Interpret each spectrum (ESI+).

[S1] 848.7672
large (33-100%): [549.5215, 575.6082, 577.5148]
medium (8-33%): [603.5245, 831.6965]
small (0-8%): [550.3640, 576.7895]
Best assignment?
The ion is C53H102NO6+. Class: Glycerolipids. Observed at 27.4 min.
Assigned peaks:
603.5245: C38H69NO4+•
549.5215: C36H69O3+

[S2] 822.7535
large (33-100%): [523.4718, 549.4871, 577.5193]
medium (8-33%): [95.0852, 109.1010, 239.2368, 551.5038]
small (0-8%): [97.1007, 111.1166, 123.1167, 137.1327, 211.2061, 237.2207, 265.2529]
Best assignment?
Level 3: TG 48:1 | C51H96O6 | [M+NH4]+. Observed at 27.5 min.
Assigned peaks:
577.5193: C37H69O4+
551.5038: C35H67O4+
549.4871: C35H65O4+
523.4718: C33H63O4+
265.2529: C18H33O+
239.2368: C16H31O+
237.2207: C16H29O+
211.2061: C14H27O+
137.1327: C10H17+
123.1167: C9H15+
111.1166: C8H15+
109.1010: C8H13+
97.1007: C7H13+
95.0852: C7H11+

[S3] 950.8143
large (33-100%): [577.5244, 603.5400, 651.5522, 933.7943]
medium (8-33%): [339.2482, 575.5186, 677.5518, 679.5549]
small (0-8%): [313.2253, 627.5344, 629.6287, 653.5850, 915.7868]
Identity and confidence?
The ion is C61H108NO6+. Class: Glycerolipids. Observed at 27.5 min.
Assigned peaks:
933.7943: C61H105O6+
679.5549: C44H73NO4+•
677.5518: C45H73O4+
653.5850: C44H77O3+
627.5344: C41H71O4+
603.5400: C42H69NO+•
575.5186: C41H67O+

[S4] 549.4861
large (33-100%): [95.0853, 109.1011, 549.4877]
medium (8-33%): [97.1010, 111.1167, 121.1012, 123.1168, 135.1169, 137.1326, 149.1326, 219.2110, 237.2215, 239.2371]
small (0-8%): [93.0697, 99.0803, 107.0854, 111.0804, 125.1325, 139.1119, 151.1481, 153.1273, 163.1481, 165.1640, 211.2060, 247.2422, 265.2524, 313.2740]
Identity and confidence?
The ion is C35H65O4+. Class: Glycerolipids. Observed at 27.5 min.
Assigned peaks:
549.4877: C35H65O4+ (precursor)
313.2740: C19H37O3+
265.2524: C18H33O+
247.2422: C18H31+
239.2371: C16H31O+
237.2215: C16H29O+
219.2110: C16H27+
211.2060: C14H27O+
165.1640: C12H21+
163.1481: C12H19+
153.1273: C10H17O+
151.1481: C11H19+
149.1326: C11H17+
139.1119: C9H15O+
137.1326: C10H17+
135.1169: C10H15+
125.1325: C9H17+
123.1168: C9H15+
121.1012: C9H13+
111.1167: C8H15+
111.0804: C7H11O+
109.1011: C8H13+
107.0854: C8H11+
99.0803: C6H11O+
97.1010: C7H13+
95.0853: C7H11+
93.0697: C7H9+

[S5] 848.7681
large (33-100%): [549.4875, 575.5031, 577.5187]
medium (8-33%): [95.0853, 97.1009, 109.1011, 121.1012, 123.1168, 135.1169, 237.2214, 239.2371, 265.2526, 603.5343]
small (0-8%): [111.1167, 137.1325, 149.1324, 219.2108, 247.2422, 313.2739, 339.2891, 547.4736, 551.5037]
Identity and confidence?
triacylglycerol; TG 50:2; C53H98O6; [M+NH4]+. Observed at 27.5 min.
Assigned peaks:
603.5343: C39H71O4+
577.5187: C37H69O4+
575.5031: C37H67O4+
551.5037: C35H67O4+
549.4875: C35H65O4+
547.4736: C35H63O4+
339.2891: C21H39O3+
313.2739: C19H37O3+
265.2526: C18H33O+
247.2422: C18H31+
239.2371: C16H31O+
237.2214: C16H29O+
219.2108: C16H27+
149.1324: C11H17+
137.1325: C10H17+
135.1169: C10H15+
123.1168: C9H15+
121.1012: C9H13+
111.1167: C8H15+
109.1011: C8H13+
97.1009: C7H13+
95.0853: C7H11+

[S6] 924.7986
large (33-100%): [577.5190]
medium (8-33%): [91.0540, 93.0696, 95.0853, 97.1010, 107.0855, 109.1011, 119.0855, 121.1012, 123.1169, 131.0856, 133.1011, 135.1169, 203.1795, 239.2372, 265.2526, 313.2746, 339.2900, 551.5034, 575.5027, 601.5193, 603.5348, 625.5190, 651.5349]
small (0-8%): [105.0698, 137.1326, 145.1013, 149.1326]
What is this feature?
[M+NH4]+ of TG 56:6, C59H102O6 (rule-based lipid annotation). Sum composition; the individual chains are not resolved. Observed at 27.6 min.
Assigned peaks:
651.5349: C43H71O4+
625.5190: C41H69O4+
603.5348: C39H71O4+
601.5193: C39H69O4+
577.5190: C37H69O4+
575.5027: C37H67O4+
551.5034: C35H67O4+
339.2900: C21H39O3+
313.2746: C19H37O3+
265.2526: C18H33O+
239.2372: C16H31O+
203.1795: C15H23+
149.1326: C11H17+
145.1013: C11H13+
137.1326: C10H17+
135.1169: C10H15+
133.1011: C10H13+
131.0856: C10H11+
123.1169: C9H15+
121.1012: C9H13+
119.0855: C9H11+
109.1011: C8H13+
107.0855: C8H11+
105.0698: C8H9+
97.1010: C7H13+
95.0853: C7H11+
93.0696: C7H9+
91.0540: C7H7+

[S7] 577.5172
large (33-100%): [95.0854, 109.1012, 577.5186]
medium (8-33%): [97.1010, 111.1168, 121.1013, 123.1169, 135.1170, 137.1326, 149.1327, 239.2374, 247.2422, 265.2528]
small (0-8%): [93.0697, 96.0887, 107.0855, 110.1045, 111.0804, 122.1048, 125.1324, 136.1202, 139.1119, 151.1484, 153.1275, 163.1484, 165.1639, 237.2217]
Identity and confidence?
The ion is C37H69O4+. Class: Glycerolipids. Observed at 27.6 min.
Assigned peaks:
577.5186: C37H69O4+ (precursor)
265.2528: C18H33O+
247.2422: C18H31+
239.2374: C16H31O+
237.2217: C16H29O+
165.1639: C12H21+
163.1484: C12H19+
153.1275: C10H17O+
151.1484: C11H19+
149.1327: C11H17+
139.1119: C9H15O+
137.1326: C10H17+
135.1170: C10H15+
125.1324: C9H17+
123.1169: C9H15+
121.1013: C9H13+
111.1168: C8H15+
111.0804: C7H11O+
109.1012: C8H13+
107.0855: C8H11+
97.1010: C7H13+
95.0854: C7H11+
93.0697: C7H9+

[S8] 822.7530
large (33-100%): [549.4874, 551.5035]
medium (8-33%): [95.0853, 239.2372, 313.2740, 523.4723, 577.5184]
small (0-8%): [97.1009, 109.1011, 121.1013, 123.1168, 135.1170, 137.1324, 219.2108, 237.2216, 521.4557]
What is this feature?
Level 3: TG 48:1 | C51H96O6 | [M+NH4]+. Only the total of carbons and double bonds is known. Observed at 27.6 min.
Assigned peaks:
577.5184: C37H69O4+
551.5035: C35H67O4+
549.4874: C35H65O4+
523.4723: C33H63O4+
521.4557: C33H61O4+
313.2740: C19H37O3+
239.2372: C16H31O+
237.2216: C16H29O+
219.2108: C16H27+
137.1324: C10H17+
135.1170: C10H15+
123.1168: C9H15+
121.1013: C9H13+
109.1011: C8H13+
97.1009: C7H13+
95.0853: C7H11+

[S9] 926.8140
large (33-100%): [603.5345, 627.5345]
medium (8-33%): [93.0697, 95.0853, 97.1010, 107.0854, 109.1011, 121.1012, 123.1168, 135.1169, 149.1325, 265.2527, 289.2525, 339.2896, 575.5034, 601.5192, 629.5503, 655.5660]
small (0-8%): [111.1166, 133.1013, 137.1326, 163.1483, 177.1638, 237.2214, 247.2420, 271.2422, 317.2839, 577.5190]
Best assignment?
[M+NH4]+ of TG 56:5, C59H104O6 (rule-based lipid annotation). Observed at 27.7 min.
Assigned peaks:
655.5660: C43H75O4+
629.5503: C41H73O4+
627.5345: C41H71O4+
603.5345: C39H71O4+
601.5192: C39H69O4+
577.5190: C37H69O4+
575.5034: C37H67O4+
339.2896: C21H39O3+
317.2839: C22H37O+
289.2525: C20H33O+
271.2422: C20H31+
265.2527: C18H33O+
247.2420: C18H31+
237.2214: C16H29O+
177.1638: C13H21+
163.1483: C12H19+
149.1325: C11H17+
137.1326: C10H17+
135.1169: C10H15+
133.1013: C10H13+
123.1168: C9H15+
121.1012: C9H13+
111.1166: C8H15+
109.1011: C8H13+
107.0854: C8H11+
97.1010: C7H13+
95.0853: C7H11+
93.0697: C7H9+

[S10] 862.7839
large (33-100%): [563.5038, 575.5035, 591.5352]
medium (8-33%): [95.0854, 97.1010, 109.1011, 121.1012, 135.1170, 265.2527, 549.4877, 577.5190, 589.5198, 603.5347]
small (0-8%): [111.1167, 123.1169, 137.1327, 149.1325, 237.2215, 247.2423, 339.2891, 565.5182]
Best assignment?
[M+NH4]+ of TG 51:2, C54H100O6 (rule-based lipid annotation). Observed at 27.7 min.
Assigned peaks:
603.5347: C39H71O4+
591.5352: C38H71O4+
589.5198: C38H69O4+
577.5190: C37H69O4+
575.5035: C37H67O4+
565.5182: C36H69O4+
563.5038: C36H67O4+
549.4877: C35H65O4+
339.2891: C21H39O3+
265.2527: C18H33O+
247.2423: C18H31+
237.2215: C16H29O+
149.1325: C11H17+
137.1327: C10H17+
135.1170: C10H15+
123.1169: C9H15+
121.1012: C9H13+
111.1167: C8H15+
109.1011: C8H13+
97.1010: C7H13+
95.0854: C7H11+

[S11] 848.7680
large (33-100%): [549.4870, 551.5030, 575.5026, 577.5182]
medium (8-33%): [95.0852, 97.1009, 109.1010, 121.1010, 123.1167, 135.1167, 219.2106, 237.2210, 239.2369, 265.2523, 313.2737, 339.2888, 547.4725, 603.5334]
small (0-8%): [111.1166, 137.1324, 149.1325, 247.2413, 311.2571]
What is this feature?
Lipid: TG 50:2 (C53H98O6, [M+NH4]+). Sum composition; the individual chains are not resolved. Observed at 27.7 min.
Assigned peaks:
603.5334: C39H71O4+
577.5182: C37H69O4+
575.5026: C37H67O4+
551.5030: C35H67O4+
549.4870: C35H65O4+
547.4725: C35H63O4+
339.2888: C21H39O3+
313.2737: C19H37O3+
311.2571: C19H35O3+
265.2523: C18H33O+
247.2413: C18H31+
239.2369: C16H31O+
237.2210: C16H29O+
219.2106: C16H27+
149.1325: C11H17+
137.1324: C10H17+
135.1167: C10H15+
123.1167: C9H15+
121.1010: C9H13+
111.1166: C8H15+
109.1010: C8H13+
97.1009: C7H13+
95.0852: C7H11+

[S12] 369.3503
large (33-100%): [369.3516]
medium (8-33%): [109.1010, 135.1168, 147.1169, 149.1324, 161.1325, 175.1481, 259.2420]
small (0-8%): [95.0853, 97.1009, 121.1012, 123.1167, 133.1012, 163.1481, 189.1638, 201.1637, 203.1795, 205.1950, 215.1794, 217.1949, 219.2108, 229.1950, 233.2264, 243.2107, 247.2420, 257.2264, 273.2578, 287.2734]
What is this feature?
The ion is C27H45+. Class: Steroids and steroid derivatives. Observed at 27.7 min.
Assigned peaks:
369.3516: C27H45+ (precursor)
287.2734: C21H35+
273.2578: C20H33+
259.2420: C19H31+
257.2264: C19H29+
247.2420: C18H31+
243.2107: C18H27+
233.2264: C17H29+
229.1950: C17H25+
219.2108: C16H27+
217.1949: C16H25+
215.1794: C16H23+
205.1950: C15H25+
203.1795: C15H23+
201.1637: C15H21+
189.1638: C14H21+
175.1481: C13H19+
163.1481: C12H19+
161.1325: C12H17+
149.1324: C11H17+
147.1169: C11H15+
135.1168: C10H15+
133.1012: C10H13+
123.1167: C9H15+
121.1012: C9H13+
109.1010: C8H13+
97.1009: C7H13+
95.0853: C7H11+

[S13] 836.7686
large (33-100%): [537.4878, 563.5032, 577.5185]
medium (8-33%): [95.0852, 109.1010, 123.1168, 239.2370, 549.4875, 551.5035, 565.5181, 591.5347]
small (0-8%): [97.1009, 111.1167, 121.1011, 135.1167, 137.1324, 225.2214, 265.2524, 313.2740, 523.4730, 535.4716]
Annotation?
Level 3: TG 49:1 | C52H98O6 | [M+NH4]+. Observed at 27.7 min.
Assigned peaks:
591.5347: C38H71O4+
577.5185: C37H69O4+
565.5181: C36H69O4+
563.5032: C36H67O4+
551.5035: C35H67O4+
549.4875: C35H65O4+
537.4878: C34H65O4+
535.4716: C34H63O4+
523.4730: C33H63O4+
313.2740: C19H37O3+
265.2524: C18H33O+
239.2370: C16H31O+
225.2214: C15H29O+
137.1324: C10H17+
135.1167: C10H15+
123.1168: C9H15+
121.1011: C9H13+
111.1167: C8H15+
109.1010: C8H13+
97.1009: C7H13+
95.0852: C7H11+

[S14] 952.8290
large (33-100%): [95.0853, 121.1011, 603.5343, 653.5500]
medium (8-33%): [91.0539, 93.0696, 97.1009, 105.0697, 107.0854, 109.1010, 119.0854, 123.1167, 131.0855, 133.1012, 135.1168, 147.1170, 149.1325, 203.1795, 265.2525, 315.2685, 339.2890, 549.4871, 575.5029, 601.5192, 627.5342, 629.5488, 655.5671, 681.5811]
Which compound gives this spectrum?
Lipid: TG 58:6 (C61H106O6, [M+NH4]+). Only the total of carbons and double bonds is known. Observed at 27.7 min.
Assigned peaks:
681.5811: C45H77O4+
655.5671: C43H75O4+
653.5500: C43H73O4+
629.5488: C41H73O4+
627.5342: C41H71O4+
603.5343: C39H71O4+
601.5192: C39H69O4+
575.5029: C37H67O4+
549.4871: C35H65O4+
339.2890: C21H39O3+
315.2685: C22H35O+
265.2525: C18H33O+
203.1795: C15H23+
149.1325: C11H17+
147.1170: C11H15+
135.1168: C10H15+
133.1012: C10H13+
131.0855: C10H11+
123.1167: C9H15+
121.1011: C9H13+
119.0854: C9H11+
109.1010: C8H13+
107.0854: C8H11+
105.0697: C8H9+
97.1009: C7H13+
95.0853: C7H11+
93.0696: C7H9+
91.0539: C7H7+

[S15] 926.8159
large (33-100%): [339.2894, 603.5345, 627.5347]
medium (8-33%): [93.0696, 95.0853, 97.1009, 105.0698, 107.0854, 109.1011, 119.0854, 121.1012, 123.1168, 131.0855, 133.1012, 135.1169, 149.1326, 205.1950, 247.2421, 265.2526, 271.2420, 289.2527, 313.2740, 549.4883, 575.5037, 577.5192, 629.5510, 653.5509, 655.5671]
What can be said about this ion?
[M+NH4]+ of TG 56:5, C59H104O6 (rule-based lipid annotation). Only the total of carbons and double bonds is known. Observed at 27.8 min.
Assigned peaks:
655.5671: C43H75O4+
653.5509: C43H73O4+
629.5510: C41H73O4+
627.5347: C41H71O4+
603.5345: C39H71O4+
577.5192: C37H69O4+
575.5037: C37H67O4+
549.4883: C35H65O4+
339.2894: C21H39O3+
313.2740: C19H37O3+
289.2527: C20H33O+
271.2420: C20H31+
265.2526: C18H33O+
247.2421: C18H31+
205.1950: C15H25+
149.1326: C11H17+
135.1169: C10H15+
133.1012: C10H13+
131.0855: C10H11+
123.1168: C9H15+
121.1012: C9H13+
119.0854: C9H11+
109.1011: C8H13+
107.0854: C8H11+
105.0698: C8H9+
97.1009: C7H13+
95.0853: C7H11+
93.0696: C7H9+

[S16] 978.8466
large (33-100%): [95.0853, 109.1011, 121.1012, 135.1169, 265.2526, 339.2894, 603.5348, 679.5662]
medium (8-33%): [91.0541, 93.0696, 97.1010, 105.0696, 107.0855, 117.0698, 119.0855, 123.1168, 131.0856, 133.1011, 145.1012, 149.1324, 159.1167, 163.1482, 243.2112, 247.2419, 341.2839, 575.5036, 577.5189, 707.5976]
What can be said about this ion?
Level 3: TG 60:7 | C63H108O6 | [M+NH4]+. Sum composition; the individual chains are not resolved. Observed at 27.8 min.
Assigned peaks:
707.5976: C47H79O4+
679.5662: C45H75O4+
603.5348: C39H71O4+
577.5189: C37H69O4+
575.5036: C37H67O4+
341.2839: C24H37O+
339.2894: C21H39O3+
265.2526: C18H33O+
247.2419: C18H31+
243.2112: C18H27+
163.1482: C12H19+
159.1167: C12H15+
149.1324: C11H17+
145.1012: C11H13+
135.1169: C10H15+
133.1011: C10H13+
131.0856: C10H11+
123.1168: C9H15+
121.1012: C9H13+
119.0855: C9H11+
117.0698: C9H9+
109.1011: C8H13+
107.0855: C8H11+
105.0696: C8H9+
97.1010: C7H13+
95.0853: C7H11+
93.0696: C7H9+
91.0541: C7H7+

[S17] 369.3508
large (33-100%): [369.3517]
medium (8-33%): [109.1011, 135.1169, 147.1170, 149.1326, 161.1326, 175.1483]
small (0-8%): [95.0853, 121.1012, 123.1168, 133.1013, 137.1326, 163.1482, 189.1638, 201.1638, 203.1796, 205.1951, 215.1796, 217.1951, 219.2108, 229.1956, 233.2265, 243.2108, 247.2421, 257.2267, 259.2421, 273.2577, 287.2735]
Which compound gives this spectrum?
The ion is C27H45+. Class: Steroids and steroid derivatives. Observed at 27.8 min.
Assigned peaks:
369.3517: C27H45+ (precursor)
287.2735: C21H35+
273.2577: C20H33+
259.2421: C19H31+
257.2267: C19H29+
247.2421: C18H31+
243.2108: C18H27+
233.2265: C17H29+
229.1956: C17H25+
219.2108: C16H27+
217.1951: C16H25+
215.1796: C16H23+
205.1951: C15H25+
203.1796: C15H23+
201.1638: C15H21+
189.1638: C14H21+
175.1483: C13H19+
163.1482: C12H19+
161.1326: C12H17+
149.1326: C11H17+
147.1170: C11H15+
137.1326: C10H17+
135.1169: C10H15+
133.1013: C10H13+
123.1168: C9H15+
121.1012: C9H13+
109.1011: C8H13+
95.0853: C7H11+

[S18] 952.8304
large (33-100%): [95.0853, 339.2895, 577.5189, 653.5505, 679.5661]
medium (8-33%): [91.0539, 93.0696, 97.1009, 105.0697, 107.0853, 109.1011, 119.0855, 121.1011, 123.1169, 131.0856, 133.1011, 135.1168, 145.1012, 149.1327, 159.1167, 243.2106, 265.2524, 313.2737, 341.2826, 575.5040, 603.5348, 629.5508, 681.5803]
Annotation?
Lipid: TG 58:6 (C61H106O6, [M+NH4]+). Observed at 27.9 min.
Assigned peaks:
681.5803: C45H77O4+
679.5661: C45H75O4+
653.5505: C43H73O4+
629.5508: C41H73O4+
603.5348: C39H71O4+
577.5189: C37H69O4+
575.5040: C37H67O4+
341.2826: C24H37O+
339.2895: C21H39O3+
313.2737: C19H37O3+
265.2524: C18H33O+
243.2106: C18H27+
159.1167: C12H15+
149.1327: C11H17+
145.1012: C11H13+
135.1168: C10H15+
133.1011: C10H13+
131.0856: C10H11+
123.1169: C9H15+
121.1011: C9H13+
119.0855: C9H11+
109.1011: C8H13+
107.0853: C8H11+
105.0697: C8H9+
97.1009: C7H13+
95.0853: C7H11+
93.0696: C7H9+
91.0539: C7H7+

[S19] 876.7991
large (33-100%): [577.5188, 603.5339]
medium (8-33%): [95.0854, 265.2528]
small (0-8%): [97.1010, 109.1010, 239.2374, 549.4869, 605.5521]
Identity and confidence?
[M+NH4]+ of TG 52:2, C55H102O6 (rule-based lipid annotation). Observed at 27.9 min.
Assigned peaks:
605.5521: C39H73O4+
603.5339: C39H71O4+
577.5188: C37H69O4+
549.4869: C35H65O4+
265.2528: C18H33O+
239.2374: C16H31O+
109.1010: C8H13+
97.1010: C7H13+
95.0854: C7H11+

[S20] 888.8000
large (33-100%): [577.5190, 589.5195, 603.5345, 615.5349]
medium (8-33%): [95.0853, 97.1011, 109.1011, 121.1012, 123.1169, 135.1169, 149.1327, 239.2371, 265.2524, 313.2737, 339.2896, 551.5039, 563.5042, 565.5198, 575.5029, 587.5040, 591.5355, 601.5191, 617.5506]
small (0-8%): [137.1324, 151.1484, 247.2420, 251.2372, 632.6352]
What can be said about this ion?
Lipid: TG 53:3 (C56H102O6, [M+NH4]+). Observed at 27.9 min.
Assigned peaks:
632.6352: C42H82NO2+
617.5506: C40H73O4+
615.5349: C40H71O4+
603.5345: C39H71O4+
601.5191: C39H69O4+
591.5355: C38H71O4+
589.5195: C38H69O4+
587.5040: C38H67O4+
577.5190: C37H69O4+
575.5029: C37H67O4+
565.5198: C36H69O4+
563.5042: C36H67O4+
551.5039: C35H67O4+
339.2896: C21H39O3+
313.2737: C19H37O3+
265.2524: C18H33O+
251.2372: C17H31O+
247.2420: C18H31+
239.2371: C16H31O+
151.1484: C11H19+
149.1327: C11H17+
137.1324: C10H17+
135.1169: C10H15+
123.1169: C9H15+
121.1012: C9H13+
109.1011: C8H13+
97.1011: C7H13+
95.0853: C7H11+

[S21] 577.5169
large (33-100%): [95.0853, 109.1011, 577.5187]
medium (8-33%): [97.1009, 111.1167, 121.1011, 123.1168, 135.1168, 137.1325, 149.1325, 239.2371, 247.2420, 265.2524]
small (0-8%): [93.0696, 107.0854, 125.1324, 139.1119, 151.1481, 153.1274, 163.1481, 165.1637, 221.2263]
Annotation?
The ion is C37H69O4+. Class: Glycerolipids. Observed at 28.0 min.
Assigned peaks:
577.5187: C37H69O4+ (precursor)
265.2524: C18H33O+
247.2420: C18H31+
239.2371: C16H31O+
221.2263: C16H29+
165.1637: C12H21+
163.1481: C12H19+
153.1274: C10H17O+
151.1481: C11H19+
149.1325: C11H17+
139.1119: C9H15O+
137.1325: C10H17+
135.1168: C10H15+
125.1324: C9H17+
123.1168: C9H15+
121.1011: C9H13+
111.1167: C8H15+
109.1011: C8H13+
107.0854: C8H11+
97.1009: C7H13+
95.0853: C7H11+
93.0696: C7H9+

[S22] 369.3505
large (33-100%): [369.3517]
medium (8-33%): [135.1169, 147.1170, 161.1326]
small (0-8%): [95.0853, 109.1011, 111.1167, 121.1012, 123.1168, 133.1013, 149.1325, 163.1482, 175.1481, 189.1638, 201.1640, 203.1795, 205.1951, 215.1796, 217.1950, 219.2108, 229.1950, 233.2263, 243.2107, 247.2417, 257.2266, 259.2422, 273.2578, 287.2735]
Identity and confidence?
The ion is C27H45+. Class: Steroids and steroid derivatives. Observed at 28.0 min.
Assigned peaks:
369.3517: C27H45+ (precursor)
287.2735: C21H35+
273.2578: C20H33+
259.2422: C19H31+
257.2266: C19H29+
247.2417: C18H31+
243.2107: C18H27+
233.2263: C17H29+
229.1950: C17H25+
219.2108: C16H27+
217.1950: C16H25+
215.1796: C16H23+
205.1951: C15H25+
203.1795: C15H23+
201.1640: C15H21+
189.1638: C14H21+
175.1481: C13H19+
163.1482: C12H19+
161.1326: C12H17+
149.1325: C11H17+
147.1170: C11H15+
135.1169: C10H15+
133.1013: C10H13+
123.1168: C9H15+
121.1012: C9H13+
111.1167: C8H15+
109.1011: C8H13+
95.0853: C7H11+

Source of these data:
Species: Homo sapiens
Mass spectrometer: LTQ Orbitrap Velos
Strain: Huh7 cell line
Method: positive ion mode lipidomics, LC-MS/MS
Treatment: Zika virus infection
Material: cultured cells (lipid extract)
Time: 48 h post infection
Study: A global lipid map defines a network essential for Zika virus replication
